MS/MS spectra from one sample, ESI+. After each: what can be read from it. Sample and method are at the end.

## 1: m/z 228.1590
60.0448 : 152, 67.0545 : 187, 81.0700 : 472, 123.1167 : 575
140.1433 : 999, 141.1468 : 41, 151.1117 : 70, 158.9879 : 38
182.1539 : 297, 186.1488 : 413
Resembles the [M+H]+ spectrum of 1-acetamido-4-methylcyclohexane-1-carboxylic acid (CC(=O)NC1(C(=O)O)CCC(C)CC1, m/z 200.1281); the precursor differs by +C2H4. So [M+H]+ of C12H21NO3. The scaffold is a hypothesis. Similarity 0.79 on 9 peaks. tR 4.3 min.
Fragment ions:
- 60.0448 C2H6NO+
- 67.0545 C5H7+
- 81.0700 C6H9+
- 123.1167 C9H15+
- 140.1433 C9H18N+
- 182.1539 C11H20NO+
- 186.1488 C10H20NO2+

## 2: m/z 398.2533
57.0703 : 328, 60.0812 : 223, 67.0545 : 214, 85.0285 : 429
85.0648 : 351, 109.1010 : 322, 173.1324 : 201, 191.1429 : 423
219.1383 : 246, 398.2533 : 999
Level 3: CAR 14:3;O2 | C21H35NO6 | [M+H]+. The places of the oxygens and of any double bond are not determined. tR 4.5 min.
Fragment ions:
- 57.0703 C4H9+
- 60.0812 C3H10N+
- 67.0545 C5H7+
- 85.0285 C4H5O2+
- 85.0648 C5H9O+
- 109.1010 C8H13+
- 173.1324 C13H17+
- 191.1429 C13H19O+
- 219.1383 C14H19O2+
- 398.2533 C21H36NO6+ precursor

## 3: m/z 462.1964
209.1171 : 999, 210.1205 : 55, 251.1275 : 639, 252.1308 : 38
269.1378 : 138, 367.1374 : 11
C20H32NO11+; most likely C20H28O11 as [M+NH4]+. No structure assigned. (p = 0.99). tR 4.5 min.
Fragment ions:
- 209.1171 C12H17O3+
- 251.1275 C14H19O4+
- 269.1378 C14H21O5+

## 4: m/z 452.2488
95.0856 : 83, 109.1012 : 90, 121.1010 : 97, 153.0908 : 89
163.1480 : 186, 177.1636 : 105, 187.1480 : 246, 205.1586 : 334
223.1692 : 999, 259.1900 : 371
C20H38NO10+; most likely C20H34O10 as [M+NH4]+. No structure assigned. (p = 0.99). tR 4.5 min.
Fragment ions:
- 95.0856 C7H11+
- 109.1012 C8H13+
- 121.1010 C9H13+
- 153.0908 C9H13O2+
- 163.1480 C12H19+
- 177.1636 C13H21+
- 187.1480 C14H19+
- 205.1586 C14H21O+
- 223.1692 C14H23O2+
- 259.1900 C14H27O4+

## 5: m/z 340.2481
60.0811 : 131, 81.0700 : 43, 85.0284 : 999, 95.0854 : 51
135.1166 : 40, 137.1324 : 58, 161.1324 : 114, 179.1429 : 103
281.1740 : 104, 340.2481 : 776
[M+H]+ of CAR 12:2, C19H33NO4 (rule-based lipid annotation). tR 4.5 min.
Fragment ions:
- 60.0811 C3H10N+
- 81.0700 C6H9+
- 85.0284 C4H5O2+
- 95.0854 C7H11+
- 135.1166 C10H15+
- 137.1324 C10H17+
- 161.1324 C12H17+
- 179.1429 C12H19O+
- 281.1740 C16H25O4+
- 340.2481 C19H34NO4+ precursor

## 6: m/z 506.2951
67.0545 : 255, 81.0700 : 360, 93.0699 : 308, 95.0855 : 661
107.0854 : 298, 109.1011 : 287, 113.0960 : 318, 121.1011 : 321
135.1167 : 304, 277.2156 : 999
C24H44NO10+; most likely C24H40O10 as [M+NH4]+. No structure assigned. (p = 0.95). tR 4.7 min.
Fragment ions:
- 67.0545 C5H7+
- 81.0700 C6H9+
- 93.0699 C7H9+
- 95.0855 C7H11+
- 107.0854 C8H11+
- 109.1011 C8H13+
- 113.0960 C7H13O+
- 121.1011 C9H13+
- 135.1167 C10H15+
- 277.2156 C18H29O2+

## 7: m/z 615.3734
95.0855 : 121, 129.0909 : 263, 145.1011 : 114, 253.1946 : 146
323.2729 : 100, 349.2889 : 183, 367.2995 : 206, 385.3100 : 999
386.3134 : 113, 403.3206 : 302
C32H55O11+; most likely C32H54O11 as [M+H]+. No structure assigned. (p = 0.96). tR 4.5 min.
Fragment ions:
- 95.0855 C7H11+
- 129.0909 C7H13O2+
- 145.1011 C11H13+
- 253.1946 C19H25+
- 323.2729 C24H35+
- 385.3100 C26H41O2+
- 403.3206 C26H43O3+

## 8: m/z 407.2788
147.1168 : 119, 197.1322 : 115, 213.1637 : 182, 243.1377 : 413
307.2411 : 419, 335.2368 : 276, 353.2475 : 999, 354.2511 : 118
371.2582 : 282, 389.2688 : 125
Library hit: 3-alpha-7-beta-12-keto; C24H38O5; [M+H]+; CC(CCC(=O)O)C1CCC2C3C(O)CC4CC(O)CCC4(C)C3CC(=O)C12C. tR 4.6 min.
Fragment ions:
- 147.1168 C11H15+
- 197.1322 C15H17+
- 213.1637 C16H21+
- 307.2411 C23H31+
- 335.2368 C24H31O+
- 353.2475 C24H33O2+
- 371.2582 C24H35O3+
- 389.2688 C24H37O4+

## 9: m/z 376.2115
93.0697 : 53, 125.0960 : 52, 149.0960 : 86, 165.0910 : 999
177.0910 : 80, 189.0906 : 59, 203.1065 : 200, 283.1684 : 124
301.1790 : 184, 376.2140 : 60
Composition C21H30NO5+; not identified further. (p = 0.96). tR 4.3 min.
Fragment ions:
- 93.0697 C7H9+
- 125.0960 C8H13O+
- 149.0960 C10H13O+
- 165.0910 C10H13O2+
- 177.0910 C11H13O2+
- 189.0906 C12H13O2+
- 203.1065 C13H15O2+
- 283.1684 C19H23O2+
- 301.1790 C19H25O3+
- 376.2140 C21H30NO5+ precursor

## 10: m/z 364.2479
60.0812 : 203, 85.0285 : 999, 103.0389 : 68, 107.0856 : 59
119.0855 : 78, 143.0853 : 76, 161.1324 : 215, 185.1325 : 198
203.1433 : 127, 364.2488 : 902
CAR 14:4, C21H33NO4, [M+H]+; acylcarnitine by its class-specific fragments. tR 4.7 min.
Fragment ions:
- 60.0812 C3H10N+
- 85.0285 C4H5O2+
- 103.0389 C4H7O3+
- 107.0856 C8H11+
- 119.0855 C9H11+
- 143.0853 C11H11+
- 161.1324 C12H17+
- 185.1325 C14H17+
- 203.1433 C14H19O+
- 364.2488 C21H34NO4+ precursor

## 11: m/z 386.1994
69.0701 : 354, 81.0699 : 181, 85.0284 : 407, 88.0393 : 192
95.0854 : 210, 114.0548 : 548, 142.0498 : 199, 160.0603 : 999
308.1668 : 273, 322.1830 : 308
Ion formula probably C19H32NO5S+. (p = 0.81). tR 4.4 min.
Fragment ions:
- 69.0701 C5H9+
- 81.0699 C6H9+
- 85.0284 C4H5O2+
- 88.0393 C3H6NO2+
- 95.0854 C7H11+
- 114.0548 C5H8NO2+
- 142.0498 C6H8NO3+
- 160.0603 C6H10NO4+
- 308.1668 C17H26NO2S+
- 322.1830 C18H28NO2S+

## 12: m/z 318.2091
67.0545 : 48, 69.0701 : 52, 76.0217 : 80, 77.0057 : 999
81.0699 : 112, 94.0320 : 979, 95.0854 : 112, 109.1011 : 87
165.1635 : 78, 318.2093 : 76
Composition C16H32NO3S+; not identified further. (p = 0.96). tR 4.6 min.
Fragment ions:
- 67.0545 C5H7+
- 69.0701 C5H9+
- 76.0217 C2H6NS+
- 77.0057 C2H5OS+
- 81.0699 C6H9+
- 94.0320 C2H8NOS+
- 95.0854 C7H11+
- 109.1011 C8H13+
- 165.1635 C12H21+
- 318.2093 C16H32NO3S+ precursor

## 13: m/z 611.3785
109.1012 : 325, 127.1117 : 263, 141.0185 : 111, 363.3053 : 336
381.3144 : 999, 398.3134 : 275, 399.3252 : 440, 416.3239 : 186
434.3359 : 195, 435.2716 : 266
Composition C33H55O10+; not identified further. (p = 0.98). tR 4.6 min.
Fragment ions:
- 109.1012 C8H13+
- 127.1117 C8H15O+
- 141.0185 C6H5O4+
- 381.3144 C27H41O+
- 399.3252 C27H43O2+

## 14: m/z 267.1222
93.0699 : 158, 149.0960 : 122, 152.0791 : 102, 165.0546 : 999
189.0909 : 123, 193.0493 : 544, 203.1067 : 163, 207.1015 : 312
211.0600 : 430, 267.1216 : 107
Composition C14H19O5+; not identified further. (p = 1.00). tR 4.3 min.
Fragment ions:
- 93.0699 C7H9+
- 149.0960 C10H13O+
- 165.0546 C9H9O3+
- 189.0909 C12H13O2+
- 193.0493 C10H9O4+
- 203.1067 C13H15O2+
- 207.1015 C12H15O3+
- 211.0600 C10H11O5+
- 267.1216 C14H19O5+ precursor

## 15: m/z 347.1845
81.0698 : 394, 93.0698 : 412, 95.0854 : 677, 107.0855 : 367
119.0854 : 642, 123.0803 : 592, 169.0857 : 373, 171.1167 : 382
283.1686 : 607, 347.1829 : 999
Not annotated. tR 4.7 min.

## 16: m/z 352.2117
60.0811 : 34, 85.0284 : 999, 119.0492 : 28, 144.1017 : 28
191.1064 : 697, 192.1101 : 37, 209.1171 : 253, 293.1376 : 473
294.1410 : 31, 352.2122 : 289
Composition C19H30NO5+; not identified further. (p = 0.98). tR 4.4 min.
Fragment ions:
- 85.0284 C4H5O2+
- 191.1064 C12H15O2+
- 209.1171 C12H17O3+
- 293.1376 C16H21O5+
- 352.2122 C19H30NO5+ precursor

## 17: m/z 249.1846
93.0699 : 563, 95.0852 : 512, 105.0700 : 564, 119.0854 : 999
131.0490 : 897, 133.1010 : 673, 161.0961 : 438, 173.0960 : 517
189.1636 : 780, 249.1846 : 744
Composition C16H25O2+; not identified further. (p = 1.00). tR 4.4 min.
Fragment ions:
- 93.0699 C7H9+
- 95.0852 C7H11+
- 105.0700 C8H9+
- 119.0854 C9H11+
- 131.0490 C9H7O+
- 133.1010 C10H13+
- 161.0961 C11H13O+
- 189.1636 C14H21+
- 249.1846 C16H25O2+ precursor

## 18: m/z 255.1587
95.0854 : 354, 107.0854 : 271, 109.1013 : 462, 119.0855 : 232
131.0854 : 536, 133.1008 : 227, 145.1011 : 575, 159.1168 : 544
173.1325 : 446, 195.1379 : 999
Composition C14H23O4+; not identified further. (p = 0.98). tR 4.7 min.
Fragment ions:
- 95.0854 C7H11+
- 107.0854 C8H11+
- 109.1013 C8H13+
- 119.0855 C9H11+
- 131.0854 C10H11+
- 133.1008 C10H13+
- 145.1011 C11H13+
- 159.1168 C12H15+
- 173.1325 C13H17+
- 195.1379 C12H19O2+

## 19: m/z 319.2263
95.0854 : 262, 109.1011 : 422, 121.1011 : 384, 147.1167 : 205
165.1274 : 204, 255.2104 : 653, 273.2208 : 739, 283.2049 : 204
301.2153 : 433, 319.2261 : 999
Composition C20H31O3+; not identified further. Class: Prenol lipids. (p = 1.00). tR 4.7 min.
Fragment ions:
- 95.0854 C7H11+
- 109.1011 C8H13+
- 121.1011 C9H13+
- 147.1167 C11H15+
- 165.1274 C11H17O+
- 255.2104 C19H27+
- 273.2208 C19H29O+
- 283.2049 C20H27O+
- 301.2153 C20H29O2+
- 319.2261 C20H31O3+ precursor

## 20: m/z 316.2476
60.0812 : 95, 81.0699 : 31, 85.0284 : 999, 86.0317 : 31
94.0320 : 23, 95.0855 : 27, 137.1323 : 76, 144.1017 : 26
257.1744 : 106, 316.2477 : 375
CAR 10:0, C17H33NO4, [M+H]+ (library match). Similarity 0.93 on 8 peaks. tR 4.4 min.
Fragment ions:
- 60.0812 C3H10N+
- 81.0699 C6H9+
- 85.0284 C4H5O2+
- 95.0855 C7H11+
- 144.1017 C7H14NO2+
- 257.1744 C14H25O4+
- 316.2477 C17H34NO4+ precursor

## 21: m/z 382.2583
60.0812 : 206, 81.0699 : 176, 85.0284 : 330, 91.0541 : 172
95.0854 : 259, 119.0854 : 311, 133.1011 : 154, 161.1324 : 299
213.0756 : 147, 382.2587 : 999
acylcarnitine; CAR 14:3;O; C21H35NO5; [M+H]+. tR 4.5 min.
Fragment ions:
- 60.0812 C3H10N+
- 81.0699 C6H9+
- 85.0284 C4H5O2+
- 91.0541 C7H7+
- 95.0854 C7H11+
- 119.0854 C9H11+
- 133.1011 C10H13+
- 161.1324 C12H17+
- 213.0756 C10H13O5+
- 382.2587 C21H36NO5+ precursor

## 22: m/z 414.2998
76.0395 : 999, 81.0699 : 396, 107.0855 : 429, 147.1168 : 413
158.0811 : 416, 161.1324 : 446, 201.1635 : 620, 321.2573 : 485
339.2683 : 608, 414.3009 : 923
Composition C26H40NO3+; not identified further. (p = 1.00). tR 4.5 min.
Fragment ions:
- 76.0395 C2H6NO2+
- 81.0699 C6H9+
- 107.0855 C8H11+
- 147.1168 C11H15+
- 158.0811 C7H12NO3+
- 161.1324 C12H17+
- 201.1635 C15H21+
- 321.2573 C24H33+
- 339.2683 C24H35O+
- 414.3009 C26H40NO3+ precursor

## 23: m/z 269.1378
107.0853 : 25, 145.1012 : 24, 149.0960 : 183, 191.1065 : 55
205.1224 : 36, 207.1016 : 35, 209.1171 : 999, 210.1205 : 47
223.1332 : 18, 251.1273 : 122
C14H21O5+; most likely C14H20O5 as [M+H]+. No structure assigned. (p = 0.95). tR 4.4 min.
Fragment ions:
- 149.0960 C10H13O+
- 191.1065 C12H15O2+
- 209.1171 C12H17O3+
- 251.1273 C14H19O4+
Ranked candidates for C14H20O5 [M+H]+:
- 0.45 3,4-dimethyl-5-carboxyethyl-2-furanpentanoic acid, Cc1c(CCCCC(=O)O)oc(CCC(=O)O)c1C
- 0.21 CCCCCc1oc(CCC(=O)O)c(C(=O)O)c1C
- 0.04 2-[3-(carboxymethyl)-5-hydroxy-1-adamantyl]acetic acid, O=C(O)CC12CC3CC(O)(C1)CC(CC(=O)O)(C3)C2
- 0.03 CC1CCC2CC(=O)OC3OC4(C)CCC1C23OO4
- 0.27 other

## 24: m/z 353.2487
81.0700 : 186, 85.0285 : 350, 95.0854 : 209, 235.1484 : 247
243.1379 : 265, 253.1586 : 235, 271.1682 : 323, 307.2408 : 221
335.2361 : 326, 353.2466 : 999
Composition C24H33O2+; not identified further. Class: Steroids and steroid derivatives. (p = 1.00). tR 4.6 min.
Fragment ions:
- 81.0700 C6H9+
- 85.0285 C4H5O2+
- 95.0854 C7H11+
- 235.1484 C18H19+
- 243.1379 C16H19O2+
- 253.1586 C18H21O+
- 271.1682 C18H23O2+
- 307.2408 C23H31+
- 335.2361 C24H31O+
- 353.2466 C24H33O2+ precursor

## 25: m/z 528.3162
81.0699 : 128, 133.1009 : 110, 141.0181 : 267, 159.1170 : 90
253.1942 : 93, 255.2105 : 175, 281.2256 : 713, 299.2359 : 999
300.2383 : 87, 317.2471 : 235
C27H46NO9+; most likely C27H42O9 as [M+NH4]+. No structure assigned. Class: Steroids and steroid derivatives. (p = 0.99). tR 4.4 min.
Fragment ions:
- 81.0699 C6H9+
- 133.1009 C10H13+
- 141.0181 C6H5O4+
- 159.1170 C12H15+
- 253.1942 C19H25+
- 255.2105 C19H27+
- 281.2256 C21H29+
- 299.2359 C21H31O+
- 317.2471 C21H33O2+

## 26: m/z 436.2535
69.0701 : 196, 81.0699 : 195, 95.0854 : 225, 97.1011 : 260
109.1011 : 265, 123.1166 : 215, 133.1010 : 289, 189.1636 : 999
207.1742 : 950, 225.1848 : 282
C20H38NO9+; most likely C20H34O9 as [M+NH4]+. No structure assigned. (p = 0.95). tR 4.4 min.
Fragment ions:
- 69.0701 C5H9+
- 81.0699 C6H9+
- 95.0854 C7H11+
- 97.1011 C7H13+
- 109.1011 C8H13+
- 123.1166 C9H15+
- 133.1010 C10H13+
- 189.1636 C14H21+
- 207.1742 C14H23O+
- 225.1848 C14H25O2+

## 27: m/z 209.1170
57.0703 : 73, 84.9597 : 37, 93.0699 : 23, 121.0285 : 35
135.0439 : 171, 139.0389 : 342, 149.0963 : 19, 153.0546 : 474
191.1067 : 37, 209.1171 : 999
Composition C12H17O3+; not identified further. (p = 1.00). tR 4.5 min.
Fragment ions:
- 57.0703 C4H9+
- 93.0699 C7H9+
- 121.0285 C7H5O2+
- 135.0439 C8H7O2+
- 139.0389 C7H7O3+
- 153.0546 C8H9O3+
- 191.1067 C12H15O2+
- 209.1171 C12H17O3+ precursor

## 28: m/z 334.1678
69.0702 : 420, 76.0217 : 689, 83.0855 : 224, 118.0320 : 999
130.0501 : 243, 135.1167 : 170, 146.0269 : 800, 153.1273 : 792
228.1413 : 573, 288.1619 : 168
C15H28NO5S+; most likely C15H27NO5S as [M+H]+. No structure assigned. (p = 0.99). tR 4.7 min.
Fragment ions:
- 69.0702 C5H9+
- 76.0217 C2H6NS+
- 83.0855 C6H11+
- 118.0320 C4H8NOS+
- 130.0501 C5H8NO3+
- 135.1167 C10H15+
- 146.0269 C5H8NO2S+
- 153.1273 C10H17O+
- 228.1413 C12H22NOS+
- 288.1619 C14H26NO3S+
Ranked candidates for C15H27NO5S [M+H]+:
- 0.11 CCCCCCCC(CC(=O)O)SCC(NC(C)=O)C(=O)O (in silico)
- 0.04 CCCCCCCC(O)CC(=O)SCC(NC(C)=O)C(=O)O (in silico)
- 0.85 other

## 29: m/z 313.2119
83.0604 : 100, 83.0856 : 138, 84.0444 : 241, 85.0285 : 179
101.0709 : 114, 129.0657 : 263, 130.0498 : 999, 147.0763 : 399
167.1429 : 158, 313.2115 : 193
Composition C16H29N2O4+; not identified further. (p = 1.00). tR 4.5 min.
Fragment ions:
- 83.0604 C4H7N2+
- 83.0856 C6H11+
- 84.0444 C4H6NO+
- 85.0285 C4H5O2+
- 101.0709 C4H9N2O+
- 129.0657 C5H9N2O2+
- 130.0498 C5H8NO3+
- 147.0763 C5H11N2O3+
- 167.1429 C11H19O+
- 313.2115 C16H29N2O4+ precursor

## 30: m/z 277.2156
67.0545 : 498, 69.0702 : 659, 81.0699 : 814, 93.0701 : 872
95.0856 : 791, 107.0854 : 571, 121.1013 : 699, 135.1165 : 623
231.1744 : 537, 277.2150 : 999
Composition C18H29O2+; not identified further. (p = 1.00). tR 4.7 min.
Fragment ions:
- 67.0545 C5H7+
- 69.0702 C5H9+
- 81.0699 C6H9+
- 93.0701 C7H9+
- 95.0856 C7H11+
- 107.0854 C8H11+
- 121.1013 C9H13+
- 135.1165 C10H15+
- 231.1744 C16H23O+
- 277.2150 C18H29O2+ precursor

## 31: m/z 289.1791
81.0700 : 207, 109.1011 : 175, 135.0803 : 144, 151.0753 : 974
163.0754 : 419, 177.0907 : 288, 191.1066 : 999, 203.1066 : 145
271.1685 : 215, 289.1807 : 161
Composition C18H25O3+; not identified further. (p = 0.99). tR 4.3 min.
Fragment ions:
- 81.0700 C6H9+
- 109.1011 C8H13+
- 135.0803 C9H11O+
- 151.0753 C9H11O2+
- 163.0754 C10H11O2+
- 177.0907 C11H13O2+
- 191.1066 C12H15O2+
- 203.1066 C13H15O2+
- 271.1685 C18H23O2+
- 289.1807 C18H25O3+ precursor

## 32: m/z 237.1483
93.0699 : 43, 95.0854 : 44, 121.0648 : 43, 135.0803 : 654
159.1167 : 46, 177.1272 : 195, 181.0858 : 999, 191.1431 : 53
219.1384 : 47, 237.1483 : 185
Composition C14H21O3+; not identified further. (p = 1.00). tR 4.6 min.
Fragment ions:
- 93.0699 C7H9+
- 95.0854 C7H11+
- 121.0648 C8H9O+
- 135.0803 C9H11O+
- 159.1167 C12H15+
- 177.1272 C12H17O+
- 181.0858 C10H13O3+
- 191.1431 C13H19O+
- 219.1384 C14H19O2+
- 237.1483 C14H21O3+ precursor

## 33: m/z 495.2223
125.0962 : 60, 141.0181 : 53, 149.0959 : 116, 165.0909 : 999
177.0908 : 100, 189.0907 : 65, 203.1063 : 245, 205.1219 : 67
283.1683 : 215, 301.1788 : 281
Composition C25H35O10+; not identified further. (p = 0.94). tR 4.3 min.
Fragment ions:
- 125.0962 C8H13O+
- 141.0181 C6H5O4+
- 149.0959 C10H13O+
- 165.0909 C10H13O2+
- 177.0908 C11H13O2+
- 189.0907 C12H13O2+
- 203.1063 C13H15O2+
- 205.1219 C13H17O2+
- 283.1683 C19H23O2+
- 301.1788 C19H25O3+

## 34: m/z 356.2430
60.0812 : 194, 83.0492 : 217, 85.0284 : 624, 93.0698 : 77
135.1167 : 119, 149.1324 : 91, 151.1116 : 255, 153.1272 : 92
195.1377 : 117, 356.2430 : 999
Fragments are those of a acylcarnitine. Mass fits CAR 12:2;O, C19H33NO5, as [M+H]+. tR 4.6 min.
Fragment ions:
- 60.0812 C3H10N+
- 83.0492 C5H7O+
- 85.0284 C4H5O2+
- 93.0698 C7H9+
- 135.1167 C10H15+
- 149.1324 C11H17+
- 151.1116 C10H15O+
- 153.1272 C10H17O+
- 195.1377 C12H19O2+
- 356.2430 C19H34NO5+ precursor

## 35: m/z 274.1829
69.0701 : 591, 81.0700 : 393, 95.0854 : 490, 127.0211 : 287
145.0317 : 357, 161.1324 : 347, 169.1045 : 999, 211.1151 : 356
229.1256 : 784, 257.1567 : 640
Composition C14H28NO2S+; not identified further. (p = 0.93). tR 4.5 min.
Fragment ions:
- 69.0701 C5H9+
- 81.0700 C6H9+
- 95.0854 C7H11+
- 127.0211 C6H7OS+
- 145.0317 C6H9O2S+
- 161.1324 C12H17+
- 169.1045 C10H17S+
- 211.1151 C12H19OS+
- 229.1256 C12H21O2S+
- 257.1567 C14H25O2S+

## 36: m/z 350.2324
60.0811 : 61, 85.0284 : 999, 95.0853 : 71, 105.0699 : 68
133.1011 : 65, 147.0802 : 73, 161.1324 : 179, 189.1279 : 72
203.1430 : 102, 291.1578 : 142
Composition C20H32NO4+; not identified further. (p = 0.99). tR 4.6 min.
Fragment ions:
- 60.0811 C3H10N+
- 85.0284 C4H5O2+
- 95.0853 C7H11+
- 105.0699 C8H9+
- 133.1011 C10H13+
- 147.0802 C10H11O+
- 161.1324 C12H17+
- 189.1279 C13H17O+
- 203.1430 C14H19O+
- 291.1578 C17H23O4+

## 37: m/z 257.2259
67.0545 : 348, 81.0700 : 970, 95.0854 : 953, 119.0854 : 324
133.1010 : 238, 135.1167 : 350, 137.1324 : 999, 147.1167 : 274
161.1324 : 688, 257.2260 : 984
Composition C19H29+; not identified further. (p = 0.96). tR 4.5 min.
Fragment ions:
- 67.0545 C5H7+
- 81.0700 C6H9+
- 95.0854 C7H11+
- 119.0854 C9H11+
- 133.1010 C10H13+
- 135.1167 C10H15+
- 137.1324 C10H17+
- 147.1167 C11H15+
- 161.1324 C12H17+
- 257.2260 C19H29+ precursor

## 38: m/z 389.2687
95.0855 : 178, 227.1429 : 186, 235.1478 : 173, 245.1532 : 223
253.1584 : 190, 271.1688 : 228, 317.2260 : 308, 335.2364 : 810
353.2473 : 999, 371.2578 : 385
Composition C24H37O4+; not identified further. (p = 1.00). tR 4.6 min.
Fragment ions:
- 95.0855 C7H11+
- 227.1429 C16H19O+
- 245.1532 C16H21O2+
- 271.1688 C18H23O2+
- 317.2260 C24H29+
- 335.2364 C24H31O+
- 353.2473 C24H33O2+
- 371.2578 C24H35O3+

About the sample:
Species: Homo sapiens
Instrument: Q Exactive
Study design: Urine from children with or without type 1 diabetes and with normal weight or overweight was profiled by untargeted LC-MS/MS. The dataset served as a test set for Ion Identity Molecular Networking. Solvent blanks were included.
This injection: method: C18 RP-UHPLC, positive mode, Q Exactive; material: urine
Project: IIN - Seed Urine Data
